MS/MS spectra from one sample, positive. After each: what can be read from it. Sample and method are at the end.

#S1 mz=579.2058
89.060=8 C4H9O2+
103.039=9 C4H7O3+
167.070=100 C9H11O3+
173.060=21 C11H9O2+
181.049=26 C9H9O4+
233.080=16 C13H13O4+
235.096=9 C13H15O4+
387.143=24 C21H23O7+ (loss of C7H12O6)
417.154=17 C22H25O8+ (loss of C6H10O5)
579.206=52 C28H35O13+ (precursor)
Best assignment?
The ion is C28H35O13+. Retention 3.3 min.
Possible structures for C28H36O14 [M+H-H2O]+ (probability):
COc1cc(C2OCC3(OC4OC(CO)C(O)C(O)C4O)C(c4cc(OC)c(O)c(OC)c4)OCC23)cc(OC)c1O 15%
not listed 85%

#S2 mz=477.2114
107.049=30 C7H7O+
131.049=23 C9H7O+
133.065=54 C9H9O+
211.075=44 C14H11O2+
225.091=26 C15H13O2+
237.091=38 C16H13O2+
253.122=20 C17H17O2+
279.137=100 C19H19O2+ (loss of C6H14O7)
295.132=31 C19H19O3+ (loss of C6H14O6)
297.148=48 C19H21O3+ (loss of C6H12O6)
Identity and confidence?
Likely formula C25H32O9 ([M+H]+, ion C25H33O9+). Retention 3.3 min.

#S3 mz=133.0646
55.018=1
79.054=1
86.096=2
91.054=3 C7H7+ (loss of C2H2O)
103.054=1
105.070=32 C8H9+ (loss of CO)
106.073=2
115.054=1
131.085=1
133.065=100 C9H9O+ (precursor)
Identity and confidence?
The ion is C9H9O+. Possibly formed in the source. Retention 3.3 min.

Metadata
MS platform: Q Exactive
Run type: blank
Method: C18 positive ESI Q Exactive Plus
Project: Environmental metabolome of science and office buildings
Tags: built environment
